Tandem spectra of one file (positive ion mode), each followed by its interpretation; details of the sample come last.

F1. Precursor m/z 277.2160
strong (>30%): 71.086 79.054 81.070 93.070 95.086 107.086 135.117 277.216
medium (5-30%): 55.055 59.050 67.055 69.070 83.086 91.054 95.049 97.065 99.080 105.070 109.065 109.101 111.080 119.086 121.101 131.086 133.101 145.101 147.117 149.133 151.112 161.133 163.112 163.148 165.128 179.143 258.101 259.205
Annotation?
Composition C18H29O2+; not identified further. Estimated probability 1.00. Retention time: 176 s.
Peak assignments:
277.216 C18H29O2+ precursor
259.205 C18H27O+
179.143 C12H19O+
165.128 C11H17O+
163.148 C12H19+
163.112 C11H15O+
161.133 C12H17+
151.112 C10H15O+
149.133 C11H17+
147.117 C11H15+
145.101 C11H13+
135.117 C10H15+
133.101 C10H13+
131.086 C10H11+
121.101 C9H13+
119.086 C9H11+
111.080 C7H11O+
109.101 C8H13+
109.065 C7H9O+
107.086 C8H11+
105.070 C8H9+
99.080 C6H11O+
97.065 C6H9O+
95.086 C7H11+
95.049 C6H7O+
93.070 C7H9+
91.054 C7H7+
83.086 C6H11+
81.070 C6H9+
79.054 C6H7+
71.086 C5H11+
69.070 C5H9+
67.055 C5H7+
59.050 C3H7O+
55.055 C4H7+

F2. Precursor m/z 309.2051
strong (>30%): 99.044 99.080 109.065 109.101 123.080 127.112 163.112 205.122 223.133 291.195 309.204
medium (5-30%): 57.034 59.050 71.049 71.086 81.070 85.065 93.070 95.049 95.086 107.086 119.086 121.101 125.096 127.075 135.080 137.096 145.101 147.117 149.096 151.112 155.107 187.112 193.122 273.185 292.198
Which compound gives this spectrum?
Composition C18H29O4+; not identified further. Estimated probability 0.99. Retention time: 180 s.
Peak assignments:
309.204 C18H29O4+ precursor
291.195 C18H27O3+
273.185 C18H25O2+
223.133 C13H19O3+
205.122 C13H17O2+
193.122 C12H17O2+
163.112 C11H15O+
155.107 C9H15O2+
151.112 C10H15O+
149.096 C10H13O+
147.117 C11H15+
145.101 C11H13+
137.096 C9H13O+
135.080 C9H11O+
127.112 C8H15O+
127.075 C7H11O2+
125.096 C8H13O+
121.101 C9H13+
119.086 C9H11+
109.101 C8H13+
109.065 C7H9O+
107.086 C8H11+
99.080 C6H11O+
99.044 C5H7O2+
95.086 C7H11+
95.049 C6H7O+
93.070 C7H9+
85.065 C5H9O+
81.070 C6H9+
71.086 C5H11+
71.049 C4H7O+
59.050 C3H7O+
57.034 C3H5O+

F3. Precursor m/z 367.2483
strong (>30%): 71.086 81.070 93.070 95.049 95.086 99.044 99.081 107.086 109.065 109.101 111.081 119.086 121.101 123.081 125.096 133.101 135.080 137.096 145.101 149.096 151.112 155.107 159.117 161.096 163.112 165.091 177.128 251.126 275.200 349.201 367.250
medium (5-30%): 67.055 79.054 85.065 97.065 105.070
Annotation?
Composition C21H35O5+; not identified further. Estimated probability 0.99. Retention time: 182 s.
Peak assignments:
367.250 C21H35O5+ precursor
275.200 C18H27O2+
177.128 C12H17O+
165.091 C10H13O2+
163.112 C11H15O+
161.096 C11H13O+
159.117 C12H15+
155.107 C9H15O2+
151.112 C10H15O+
149.096 C10H13O+
145.101 C11H13+
137.096 C9H13O+
135.080 C9H11O+
133.101 C10H13+
125.096 C8H13O+
121.101 C9H13+
119.086 C9H11+
111.081 C7H11O+
109.101 C8H13+
109.065 C7H9O+
107.086 C8H11+
105.070 C8H9+
99.081 C6H11O+
99.044 C5H7O2+
97.065 C6H9O+
95.086 C7H11+
95.049 C6H7O+
93.070 C7H9+
85.065 C5H9O+
81.070 C6H9+
79.054 C6H7+
71.086 C5H11+
67.055 C5H7+

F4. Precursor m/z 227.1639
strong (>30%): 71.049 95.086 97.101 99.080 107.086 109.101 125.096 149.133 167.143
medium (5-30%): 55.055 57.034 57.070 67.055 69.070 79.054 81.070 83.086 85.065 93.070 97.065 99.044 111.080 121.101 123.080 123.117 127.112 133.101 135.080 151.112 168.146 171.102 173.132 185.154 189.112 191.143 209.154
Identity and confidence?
Composition C13H23O3+; not identified further. Estimated probability 1.00. Retention time: 182 s.
Peak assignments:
209.154 C13H21O2+
191.143 C13H19O+
185.154 C11H21O2+
173.132 C13H17+
171.102 C9H15O3+
167.143 C11H19O+
151.112 C10H15O+
149.133 C11H17+
133.101 C10H13+
127.112 C8H15O+
125.096 C8H13O+
123.117 C9H15+
121.101 C9H13+
111.080 C7H11O+
109.101 C8H13+
107.086 C8H11+
99.080 C6H11O+
99.044 C5H7O2+
97.101 C7H13+
97.065 C6H9O+
95.086 C7H11+
93.070 C7H9+
85.065 C5H9O+
83.086 C6H11+
81.070 C6H9+
79.054 C6H7+
71.049 C4H7O+
69.070 C5H9+
67.055 C5H7+
57.070 C4H9+
57.034 C3H5O+
55.055 C4H7+

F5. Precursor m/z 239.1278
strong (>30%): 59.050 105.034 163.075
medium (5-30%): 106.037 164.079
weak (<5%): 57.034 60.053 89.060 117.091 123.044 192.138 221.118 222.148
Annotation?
C13H19O4+; most likely C13H18O4 as [M+H]+. No structure assigned. Estimated probability 0.98. Retention time: 183 s.
Peak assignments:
163.075 C10H11O2+
105.034 C7H5O+
59.050 C3H7O+
57.034 C3H5O+
Ranked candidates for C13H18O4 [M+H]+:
10% 1-(2-hydroxypropoxy)propan-2-yl benzoate, CC(O)COCC(C)OC(=O)c1ccccc1
90% none of these

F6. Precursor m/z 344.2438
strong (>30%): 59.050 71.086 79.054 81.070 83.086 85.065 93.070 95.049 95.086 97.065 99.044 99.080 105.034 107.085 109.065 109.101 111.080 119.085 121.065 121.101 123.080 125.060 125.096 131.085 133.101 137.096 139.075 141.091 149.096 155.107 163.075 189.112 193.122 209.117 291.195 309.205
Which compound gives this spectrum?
C18H34NO5+; most likely C18H30O5 as [M+NH4]+. No structure assigned. Estimated probability 0.94. Retention time: 187 s.
Peak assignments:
309.205 C18H29O4+
291.195 C18H27O3+
189.112 C9H17O4+
163.075 C10H11O2+
155.107 C9H15O2+
149.096 C10H13O+
141.091 C8H13O2+
139.075 C8H11O2+
137.096 C9H13O+
133.101 C10H13+
131.085 C10H11+
125.096 C8H13O+
125.060 C7H9O2+
121.101 C9H13+
121.065 C8H9O+
119.085 C9H11+
111.080 C7H11O+
109.101 C8H13+
109.065 C7H9O+
107.085 C8H11+
105.034 C7H5O+
99.080 C6H11O+
99.044 C5H7O2+
97.065 C6H9O+
95.086 C7H11+
95.049 C6H7O+
93.070 C7H9+
85.065 C5H9O+
83.086 C6H11+
81.070 C6H9+
79.054 C6H7+
71.086 C5H11+
59.050 C3H7O+

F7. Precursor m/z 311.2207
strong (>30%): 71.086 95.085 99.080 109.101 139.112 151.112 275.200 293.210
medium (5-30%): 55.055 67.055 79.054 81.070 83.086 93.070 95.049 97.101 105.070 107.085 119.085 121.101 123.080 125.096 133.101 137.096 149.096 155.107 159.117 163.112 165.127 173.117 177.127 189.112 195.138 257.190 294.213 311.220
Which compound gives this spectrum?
Composition C18H31O4+; not identified further. Estimated probability 1.00. Retention time: 191 s.
Peak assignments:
311.220 C18H31O4+ precursor
293.210 C18H29O3+
275.200 C18H27O2+
257.190 C18H25O+
195.138 C12H19O2+
189.112 C9H17O4+
177.127 C12H17O+
173.117 C9H17O3+
165.127 C11H17O+
163.112 C11H15O+
159.117 C12H15+
155.107 C9H15O2+
151.112 C10H15O+
149.096 C10H13O+
139.112 C9H15O+
137.096 C9H13O+
133.101 C10H13+
125.096 C8H13O+
121.101 C9H13+
119.085 C9H11+
109.101 C8H13+
107.085 C8H11+
105.070 C8H9+
99.080 C6H11O+
97.101 C7H13+
95.085 C7H11+
95.049 C6H7O+
93.070 C7H9+
83.086 C6H11+
81.070 C6H9+
79.054 C6H7+
71.086 C5H11+
67.055 C5H7+
55.055 C4H7+

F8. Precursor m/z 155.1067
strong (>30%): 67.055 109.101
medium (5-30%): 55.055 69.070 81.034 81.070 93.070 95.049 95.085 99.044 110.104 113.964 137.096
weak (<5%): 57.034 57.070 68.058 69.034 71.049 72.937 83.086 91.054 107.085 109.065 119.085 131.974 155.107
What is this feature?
Composition C9H15O2+; not identified further. Estimated probability 1.00. Retention time: 192 s.
Peak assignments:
155.107 C9H15O2+ precursor
137.096 C9H13O+
109.101 C8H13+
99.044 C5H7O2+
95.085 C7H11+
95.049 C6H7O+
93.070 C7H9+
81.070 C6H9+
81.034 C5H5O+
71.049 C4H7O+
69.070 C5H9+
69.034 C4H5O+
67.055 C5H7+
55.055 C4H7+

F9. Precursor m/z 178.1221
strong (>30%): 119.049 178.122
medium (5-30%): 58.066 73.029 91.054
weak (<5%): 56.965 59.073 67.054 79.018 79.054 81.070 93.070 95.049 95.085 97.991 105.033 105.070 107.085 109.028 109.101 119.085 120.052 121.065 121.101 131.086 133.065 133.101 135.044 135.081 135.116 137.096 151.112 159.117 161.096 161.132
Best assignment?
Composition C11H16NO+; not identified further. Estimated probability 1.00. Retention time: 192 s.
Peak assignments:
178.122 C11H16NO+ precursor
161.096 C11H13O+
133.101 C10H13+
121.101 C9H13+
119.085 C9H11+
119.049 C8H7O+
109.101 C8H13+
107.085 C8H11+
105.070 C8H9+
105.033 C7H5O+
95.085 C7H11+
93.070 C7H9+
91.054 C7H7+
81.070 C6H9+
79.018 C5H3O+
58.066 C3H8N+
Ranked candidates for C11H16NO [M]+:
16% (2-formylphenyl)methyl-trimethylazanium, C[N+](C)(C)Cc1ccccc1C=O
9% trimethyl(phenacyl)azanium, C[N+](C)(C)CC(=O)c1ccccc1
6% (3-formylphenyl)methyl-trimethylazanium, C[N+](C)(C)Cc1cccc(C=O)c1
69% none of these

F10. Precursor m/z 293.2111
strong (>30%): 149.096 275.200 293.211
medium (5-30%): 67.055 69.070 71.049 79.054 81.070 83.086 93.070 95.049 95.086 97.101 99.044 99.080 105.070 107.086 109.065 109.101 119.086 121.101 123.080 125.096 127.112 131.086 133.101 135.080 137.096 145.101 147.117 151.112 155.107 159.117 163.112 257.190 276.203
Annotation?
Composition C18H29O3+; not identified further. Class: Fatty Acyls. Estimated probability 1.00. Retention time: 199 s.
Peak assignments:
293.211 C18H29O3+ precursor
275.200 C18H27O2+
257.190 C18H25O+
163.112 C11H15O+
159.117 C12H15+
155.107 C9H15O2+
151.112 C10H15O+
149.096 C10H13O+
147.117 C11H15+
145.101 C11H13+
137.096 C9H13O+
135.080 C9H11O+
133.101 C10H13+
131.086 C10H11+
127.112 C8H15O+
125.096 C8H13O+
121.101 C9H13+
119.086 C9H11+
109.101 C8H13+
109.065 C7H9O+
107.086 C8H11+
105.070 C8H9+
99.080 C6H11O+
99.044 C5H7O2+
97.101 C7H13+
95.086 C7H11+
95.049 C6H7O+
93.070 C7H9+
83.086 C6H11+
81.070 C6H9+
79.054 C6H7+
71.049 C4H7O+
69.070 C5H9+
67.055 C5H7+

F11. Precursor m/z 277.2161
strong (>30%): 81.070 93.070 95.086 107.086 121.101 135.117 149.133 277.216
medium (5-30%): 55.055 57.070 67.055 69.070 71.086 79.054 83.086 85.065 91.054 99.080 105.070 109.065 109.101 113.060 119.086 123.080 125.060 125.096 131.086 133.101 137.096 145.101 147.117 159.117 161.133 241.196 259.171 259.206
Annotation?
Composition C18H29O2+; not identified further. Estimated probability 1.00. Retention time: 199 s.
Peak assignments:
277.216 C18H29O2+ precursor
259.206 C18H27O+
241.196 C18H25+
161.133 C12H17+
159.117 C12H15+
149.133 C11H17+
147.117 C11H15+
145.101 C11H13+
137.096 C9H13O+
135.117 C10H15+
133.101 C10H13+
131.086 C10H11+
125.096 C8H13O+
125.060 C7H9O2+
121.101 C9H13+
119.086 C9H11+
113.060 C6H9O2+
109.101 C8H13+
109.065 C7H9O+
107.086 C8H11+
105.070 C8H9+
99.080 C6H11O+
95.086 C7H11+
93.070 C7H9+
91.054 C7H7+
85.065 C5H9O+
83.086 C6H11+
81.070 C6H9+
79.054 C6H7+
71.086 C5H11+
69.070 C5H9+
67.055 C5H7+
57.070 C4H9+
55.055 C4H7+

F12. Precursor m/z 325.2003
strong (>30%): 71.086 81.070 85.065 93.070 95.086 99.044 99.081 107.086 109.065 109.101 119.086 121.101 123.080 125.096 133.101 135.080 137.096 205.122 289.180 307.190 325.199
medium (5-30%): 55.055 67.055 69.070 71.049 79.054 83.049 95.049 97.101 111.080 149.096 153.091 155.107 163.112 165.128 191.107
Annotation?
Composition C18H29O5+; not identified further. Estimated probability 0.94. Retention time: 201 s.
Peak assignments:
325.199 C18H29O5+ precursor
307.190 C18H27O4+
289.180 C18H25O3+
205.122 C13H17O2+
191.107 C12H15O2+
165.128 C11H17O+
163.112 C11H15O+
155.107 C9H15O2+
153.091 C9H13O2+
149.096 C10H13O+
137.096 C9H13O+
135.080 C9H11O+
133.101 C10H13+
125.096 C8H13O+
121.101 C9H13+
119.086 C9H11+
111.080 C7H11O+
109.101 C8H13+
109.065 C7H9O+
107.086 C8H11+
99.081 C6H11O+
99.044 C5H7O2+
97.101 C7H13+
95.086 C7H11+
95.049 C6H7O+
93.070 C7H9+
85.065 C5H9O+
83.049 C5H7O+
81.070 C6H9+
79.054 C6H7+
71.086 C5H11+
71.049 C4H7O+
69.070 C5H9+
67.055 C5H7+
55.055 C4H7+

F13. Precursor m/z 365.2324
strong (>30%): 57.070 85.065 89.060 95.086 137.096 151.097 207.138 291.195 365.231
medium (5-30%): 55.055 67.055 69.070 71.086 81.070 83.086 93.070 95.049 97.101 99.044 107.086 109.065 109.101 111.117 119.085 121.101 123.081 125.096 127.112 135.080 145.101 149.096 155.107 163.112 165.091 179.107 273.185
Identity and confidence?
Composition C21H33O5+; not identified further. Estimated probability 0.98. Retention time: 207 s.
Peak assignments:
365.231 C21H33O5+ precursor
291.195 C18H27O3+
273.185 C18H25O2+
207.138 C13H19O2+
179.107 C11H15O2+
165.091 C10H13O2+
163.112 C11H15O+
155.107 C9H15O2+
151.097 C6H15O4+
149.096 C10H13O+
145.101 C11H13+
137.096 C9H13O+
135.080 C9H11O+
127.112 C8H15O+
125.096 C8H13O+
121.101 C9H13+
119.085 C9H11+
111.117 C8H15+
109.101 C8H13+
109.065 C7H9O+
107.086 C8H11+
99.044 C5H7O2+
97.101 C7H13+
95.086 C7H11+
95.049 C6H7O+
93.070 C7H9+
85.065 C5H9O+
83.086 C6H11+
81.070 C6H9+
71.086 C5H11+
69.070 C5H9+
67.055 C5H7+
57.070 C4H9+
55.055 C4H7+

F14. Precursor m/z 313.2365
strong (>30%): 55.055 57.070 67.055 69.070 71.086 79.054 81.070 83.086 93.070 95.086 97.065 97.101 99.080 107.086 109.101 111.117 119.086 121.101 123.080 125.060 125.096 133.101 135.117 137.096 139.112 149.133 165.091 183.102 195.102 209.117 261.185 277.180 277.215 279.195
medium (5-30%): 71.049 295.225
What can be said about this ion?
Composition C18H33O4+; not identified further. Estimated probability 0.99. Retention time: 208 s.
Peak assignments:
295.225 C18H31O3+
279.195 C17H27O3+
277.215 C18H29O2+
261.185 C17H25O2+
183.102 C10H15O3+
165.091 C10H13O2+
149.133 C11H17+
139.112 C9H15O+
137.096 C9H13O+
135.117 C10H15+
133.101 C10H13+
125.096 C8H13O+
125.060 C7H9O2+
121.101 C9H13+
119.086 C9H11+
111.117 C8H15+
109.101 C8H13+
107.086 C8H11+
99.080 C6H11O+
97.101 C7H13+
97.065 C6H9O+
95.086 C7H11+
93.070 C7H9+
83.086 C6H11+
81.070 C6H9+
79.054 C6H7+
71.086 C5H11+
71.049 C4H7O+
69.070 C5H9+
67.055 C5H7+
57.070 C4H9+
55.055 C4H7+

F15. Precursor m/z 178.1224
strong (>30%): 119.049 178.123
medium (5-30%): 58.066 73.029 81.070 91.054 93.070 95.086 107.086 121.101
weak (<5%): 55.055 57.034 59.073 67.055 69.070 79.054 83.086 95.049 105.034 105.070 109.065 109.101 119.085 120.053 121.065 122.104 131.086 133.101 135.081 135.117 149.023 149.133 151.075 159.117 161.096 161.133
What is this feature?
Composition C11H16NO+; not identified further. Estimated probability 1.00. Retention time: 208 s.
Peak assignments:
178.123 C11H16NO+ precursor
135.117 C10H15+
133.101 C10H13+
121.101 C9H13+
119.085 C9H11+
119.049 C8H7O+
109.101 C8H13+
107.086 C8H11+
105.070 C8H9+
105.034 C7H5O+
95.086 C7H11+
95.049 C6H7O+
93.070 C7H9+
91.054 C7H7+
81.070 C6H9+
69.070 C5H9+
58.066 C3H8N+
57.034 C3H5O+
Ranked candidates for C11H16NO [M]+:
40% trimethyl(phenacyl)azanium, C[N+](C)(C)CC(=O)c1ccccc1
60% none of these

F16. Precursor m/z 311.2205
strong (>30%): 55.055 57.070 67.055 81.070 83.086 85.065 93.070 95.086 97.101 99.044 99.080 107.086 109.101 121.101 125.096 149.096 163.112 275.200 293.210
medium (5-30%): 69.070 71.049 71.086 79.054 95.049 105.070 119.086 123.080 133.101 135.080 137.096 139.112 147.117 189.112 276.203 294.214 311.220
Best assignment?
Composition C18H31O4+; not identified further. Estimated probability 1.00. Retention time: 208 s.
Peak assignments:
311.220 C18H31O4+ precursor
293.210 C18H29O3+
275.200 C18H27O2+
189.112 C9H17O4+
163.112 C11H15O+
149.096 C10H13O+
147.117 C11H15+
139.112 C9H15O+
137.096 C9H13O+
135.080 C9H11O+
133.101 C10H13+
125.096 C8H13O+
121.101 C9H13+
119.086 C9H11+
109.101 C8H13+
107.086 C8H11+
105.070 C8H9+
99.080 C6H11O+
99.044 C5H7O2+
97.101 C7H13+
95.086 C7H11+
95.049 C6H7O+
93.070 C7H9+
85.065 C5H9O+
83.086 C6H11+
81.070 C6H9+
79.054 C6H7+
71.086 C5H11+
71.049 C4H7O+
69.070 C5H9+
67.055 C5H7+
57.070 C4H9+
55.055 C4H7+

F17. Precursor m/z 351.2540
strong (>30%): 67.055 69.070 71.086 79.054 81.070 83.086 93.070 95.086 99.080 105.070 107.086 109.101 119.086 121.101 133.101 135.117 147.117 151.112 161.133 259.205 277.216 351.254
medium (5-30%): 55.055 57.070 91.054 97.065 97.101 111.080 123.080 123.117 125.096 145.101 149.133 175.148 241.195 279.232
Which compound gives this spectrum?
Composition C21H35O4+; not identified further. Estimated probability 1.00. Retention time: 209 s.
Peak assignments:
351.254 C21H35O4+ precursor
279.232 C18H31O2+
277.216 C18H29O2+
259.205 C18H27O+
241.195 C18H25+
175.148 C13H19+
161.133 C12H17+
151.112 C10H15O+
149.133 C11H17+
147.117 C11H15+
145.101 C11H13+
135.117 C10H15+
133.101 C10H13+
125.096 C8H13O+
123.117 C9H15+
121.101 C9H13+
119.086 C9H11+
111.080 C7H11O+
109.101 C8H13+
107.086 C8H11+
105.070 C8H9+
99.080 C6H11O+
97.101 C7H13+
97.065 C6H9O+
95.086 C7H11+
93.070 C7H9+
91.054 C7H7+
83.086 C6H11+
81.070 C6H9+
79.054 C6H7+
71.086 C5H11+
69.070 C5H9+
67.055 C5H7+
57.070 C4H9+
55.055 C4H7+

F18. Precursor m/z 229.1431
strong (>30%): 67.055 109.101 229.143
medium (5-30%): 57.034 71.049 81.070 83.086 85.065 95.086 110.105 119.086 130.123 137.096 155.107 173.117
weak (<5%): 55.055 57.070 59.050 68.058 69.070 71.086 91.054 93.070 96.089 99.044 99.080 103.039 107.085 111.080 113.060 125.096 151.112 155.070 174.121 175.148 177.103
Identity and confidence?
C12H21O4+; most likely C12H20O4 as [M+H]+. No structure assigned. Estimated probability 0.95. Retention time: 210 s.
Peak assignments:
229.143 C12H21O4+ precursor
173.117 C9H17O3+
155.107 C9H15O2+
155.070 C8H11O3+
137.096 C9H13O+
119.086 C9H11+
111.080 C7H11O+
109.101 C8H13+
95.086 C7H11+
93.070 C7H9+
91.054 C7H7+
85.065 C5H9O+
83.086 C6H11+
81.070 C6H9+
71.086 C5H11+
71.049 C4H7O+
69.070 C5H9+
67.055 C5H7+
59.050 C3H7O+
57.070 C4H9+
57.034 C3H5O+
55.055 C4H7+

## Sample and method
Sample origin: Homo sapiens
Instrument: Q Exactive
Extract: ethanol-water (9:1)
Time: day 4
Material: oral cavity swab
Method: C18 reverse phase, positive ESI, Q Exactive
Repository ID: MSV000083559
